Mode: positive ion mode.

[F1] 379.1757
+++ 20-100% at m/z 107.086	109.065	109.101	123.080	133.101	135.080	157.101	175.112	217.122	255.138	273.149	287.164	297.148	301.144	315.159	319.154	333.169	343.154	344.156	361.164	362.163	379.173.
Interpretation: No confident match or formula. Observed at 6.7 min.

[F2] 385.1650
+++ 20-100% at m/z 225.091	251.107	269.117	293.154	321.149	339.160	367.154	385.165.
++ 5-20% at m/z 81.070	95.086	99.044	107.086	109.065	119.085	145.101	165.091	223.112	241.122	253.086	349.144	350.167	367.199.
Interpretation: The ion is C22H25O6+. Observed at 6.8 min.

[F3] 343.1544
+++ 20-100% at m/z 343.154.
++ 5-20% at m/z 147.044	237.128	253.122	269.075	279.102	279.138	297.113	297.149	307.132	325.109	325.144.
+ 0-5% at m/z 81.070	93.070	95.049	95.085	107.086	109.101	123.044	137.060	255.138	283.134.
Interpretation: The ion is C20H23O5+. Observed at 6.9 min.

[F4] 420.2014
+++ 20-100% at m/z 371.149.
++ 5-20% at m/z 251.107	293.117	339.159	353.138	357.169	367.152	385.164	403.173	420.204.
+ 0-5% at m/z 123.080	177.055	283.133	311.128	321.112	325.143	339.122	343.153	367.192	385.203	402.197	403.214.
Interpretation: Likely formula C22H26O7 ([M+NH4]+, ion C22H30NO7+). Observed at 6.9 min.

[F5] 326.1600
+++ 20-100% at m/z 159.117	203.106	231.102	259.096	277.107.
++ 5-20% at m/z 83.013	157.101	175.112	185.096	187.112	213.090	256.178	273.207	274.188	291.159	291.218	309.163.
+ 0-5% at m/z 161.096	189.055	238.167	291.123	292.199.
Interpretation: Likely formula C16H20O6 ([M+NH4]+, ion C16H24NO6+). Observed at 6.9 min.
Possible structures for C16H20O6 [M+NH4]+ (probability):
COC1OC(=O)CC2C3CCCC4(C)C(=O)OC(C34)C3OC123: 0.23
COC1OC(=O)C=C2C3CCCC4(C)C(=O)OC(C(O)C21)C34: 0.03
not listed: 0.74

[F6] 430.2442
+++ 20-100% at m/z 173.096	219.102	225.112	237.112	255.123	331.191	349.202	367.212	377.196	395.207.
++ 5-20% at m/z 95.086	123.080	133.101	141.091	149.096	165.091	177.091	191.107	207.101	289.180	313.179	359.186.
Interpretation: Likely formula C21H32O8 ([M+NH4]+, ion C21H36NO8+). Observed at 7.1 min.

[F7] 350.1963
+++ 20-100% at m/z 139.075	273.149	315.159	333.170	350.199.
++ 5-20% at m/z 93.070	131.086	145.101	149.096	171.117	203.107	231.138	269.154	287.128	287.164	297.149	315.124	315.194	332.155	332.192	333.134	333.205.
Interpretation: Likely formula C19H24O5 ([M+NH4]+, ion C19H28NO5+). Observed at 7.1 min.

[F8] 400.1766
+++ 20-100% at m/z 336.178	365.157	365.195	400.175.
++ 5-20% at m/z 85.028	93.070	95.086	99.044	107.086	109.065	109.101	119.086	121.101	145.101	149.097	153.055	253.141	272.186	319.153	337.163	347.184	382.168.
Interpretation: Likely formula C17H31NO6S ([M+Na]+, ion C17H31NNaO6S+). Class: Carboxylic acids and derivatives. Observed at 7.1 min.

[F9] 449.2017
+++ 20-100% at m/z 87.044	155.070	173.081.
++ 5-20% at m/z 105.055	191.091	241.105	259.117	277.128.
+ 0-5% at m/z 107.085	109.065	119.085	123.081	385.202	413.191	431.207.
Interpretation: The ion is C20H33O11+. Observed at 7.2 min.

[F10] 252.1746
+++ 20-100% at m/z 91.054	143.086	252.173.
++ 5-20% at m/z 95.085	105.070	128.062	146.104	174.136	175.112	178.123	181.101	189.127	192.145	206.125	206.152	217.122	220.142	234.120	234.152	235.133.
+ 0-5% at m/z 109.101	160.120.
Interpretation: The ion is C18H22N+. Observed at 7.4 min.

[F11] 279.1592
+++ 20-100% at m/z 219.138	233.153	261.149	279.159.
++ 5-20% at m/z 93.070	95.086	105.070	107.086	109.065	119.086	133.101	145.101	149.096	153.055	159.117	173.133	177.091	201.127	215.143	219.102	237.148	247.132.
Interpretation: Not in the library, but it fragments like parthenolide (C=C1C(=O)OC2C1CCC(C)=CCCC1(C)OC21) offset by +30.0106 = +CH2O. That gives C16H22O4 ([M+H]+). Treat the relationship as a lead only. Observed at 7.5 min.

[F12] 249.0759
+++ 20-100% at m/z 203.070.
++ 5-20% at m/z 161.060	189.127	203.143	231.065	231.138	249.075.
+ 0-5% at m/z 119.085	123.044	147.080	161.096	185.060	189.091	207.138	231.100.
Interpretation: Likely formula C13H12O5 ([M+H]+, ion C13H13O5+). Observed at 7.5 min.

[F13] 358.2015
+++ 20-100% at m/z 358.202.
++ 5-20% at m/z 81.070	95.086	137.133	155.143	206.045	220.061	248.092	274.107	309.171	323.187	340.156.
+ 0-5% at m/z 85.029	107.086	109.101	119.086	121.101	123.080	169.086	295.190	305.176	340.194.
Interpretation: The ion is C21H28NO4+. Observed at 7.6 min.

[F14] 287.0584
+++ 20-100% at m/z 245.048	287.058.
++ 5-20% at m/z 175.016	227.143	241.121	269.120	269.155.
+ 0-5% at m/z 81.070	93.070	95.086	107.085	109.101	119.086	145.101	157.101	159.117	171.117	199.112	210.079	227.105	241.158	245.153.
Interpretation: The ion is C15H12ClN2O2+. Observed at 7.6 min.

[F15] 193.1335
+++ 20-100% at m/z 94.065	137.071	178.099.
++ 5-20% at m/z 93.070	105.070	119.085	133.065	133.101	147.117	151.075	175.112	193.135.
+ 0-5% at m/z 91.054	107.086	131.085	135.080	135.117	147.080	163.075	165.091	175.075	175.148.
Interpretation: Likely formula C11H16N2O ([M+H]+, ion C11H17N2O+). Observed at 7.6 min.

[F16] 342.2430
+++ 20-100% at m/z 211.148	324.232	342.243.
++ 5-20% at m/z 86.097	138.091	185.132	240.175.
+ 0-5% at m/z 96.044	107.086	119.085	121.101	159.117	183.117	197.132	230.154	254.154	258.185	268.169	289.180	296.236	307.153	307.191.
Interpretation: The ion is C22H32NO2+. Observed at 7.6 min.

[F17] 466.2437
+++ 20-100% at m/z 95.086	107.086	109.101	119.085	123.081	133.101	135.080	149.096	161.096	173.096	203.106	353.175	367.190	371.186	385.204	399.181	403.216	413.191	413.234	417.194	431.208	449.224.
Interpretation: Likely formula C24H32O8 ([M+NH4]+, ion C24H36NO8+). Observed at 7.7 min.

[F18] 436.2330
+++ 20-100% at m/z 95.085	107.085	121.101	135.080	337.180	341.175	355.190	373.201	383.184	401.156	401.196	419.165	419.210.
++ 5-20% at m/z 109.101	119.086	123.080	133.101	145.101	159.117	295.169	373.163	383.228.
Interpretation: Likely formula C23H30O7 ([M+NH4]+, ion C23H34NO7+). Observed at 7.8 min.

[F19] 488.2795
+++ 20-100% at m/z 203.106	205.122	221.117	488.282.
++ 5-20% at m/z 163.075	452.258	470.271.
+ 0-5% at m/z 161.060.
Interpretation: Tentative composition C31H38NO4+. Observed at 7.9 min.

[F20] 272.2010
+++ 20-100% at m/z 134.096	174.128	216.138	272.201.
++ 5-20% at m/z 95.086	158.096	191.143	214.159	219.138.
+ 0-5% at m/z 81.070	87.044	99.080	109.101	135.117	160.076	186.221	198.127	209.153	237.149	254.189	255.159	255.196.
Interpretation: Likely formula C18H25NO ([M+H]+, ion C18H26NO+). Observed at 7.9 min.

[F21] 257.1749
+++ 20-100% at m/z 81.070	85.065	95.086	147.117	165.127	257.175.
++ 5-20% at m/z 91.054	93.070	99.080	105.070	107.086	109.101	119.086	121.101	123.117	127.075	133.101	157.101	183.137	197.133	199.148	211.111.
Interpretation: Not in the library, but it fragments like FA 12:2;O2 offset by +28.0313 = +C2H4. Likely C14H24O4, observed as [M+H]+. The scaffold is a hypothesis. Observed at 8.3 min.

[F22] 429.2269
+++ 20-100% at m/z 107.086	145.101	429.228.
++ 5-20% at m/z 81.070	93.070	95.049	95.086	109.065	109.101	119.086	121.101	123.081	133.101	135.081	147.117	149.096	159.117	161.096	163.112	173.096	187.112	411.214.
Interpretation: The ion is C25H33O6+. Observed at 8.4 min.

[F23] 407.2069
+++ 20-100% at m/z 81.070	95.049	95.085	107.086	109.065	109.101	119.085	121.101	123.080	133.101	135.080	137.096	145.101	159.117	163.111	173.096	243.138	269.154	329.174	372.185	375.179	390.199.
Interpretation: Likely formula C22H30O7 ([M+H]+, ion C22H31O7+). Observed at 8.4 min.

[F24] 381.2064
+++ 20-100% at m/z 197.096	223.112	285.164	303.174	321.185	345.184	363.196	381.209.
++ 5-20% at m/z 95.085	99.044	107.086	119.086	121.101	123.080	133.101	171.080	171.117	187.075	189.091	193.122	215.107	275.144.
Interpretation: Not annotated. Observed at 8.5 min.

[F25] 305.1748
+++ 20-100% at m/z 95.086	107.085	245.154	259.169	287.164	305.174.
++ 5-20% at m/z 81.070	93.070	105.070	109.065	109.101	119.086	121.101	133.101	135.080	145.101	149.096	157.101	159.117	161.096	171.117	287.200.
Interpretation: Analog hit: parthenolide | C=C1C(=O)OC2C1CCC(C)=CCCC1(C)OC21 | [M+H]+ | delta +56.0262 | +C3H4O. Formula C18H24O4, [M+H]+. The scaffold is a hypothesis. Observed at 8.6 min.

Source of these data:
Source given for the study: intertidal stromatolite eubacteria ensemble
MS platform: Q Exactive
Preparation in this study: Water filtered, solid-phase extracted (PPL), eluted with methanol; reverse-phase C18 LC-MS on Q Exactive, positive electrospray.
Extract: methanol (100%)
Setting: stromatolite barrage pool
Site: S5
Method: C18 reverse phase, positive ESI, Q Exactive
Material: pool water (dissolved organic matter)
Data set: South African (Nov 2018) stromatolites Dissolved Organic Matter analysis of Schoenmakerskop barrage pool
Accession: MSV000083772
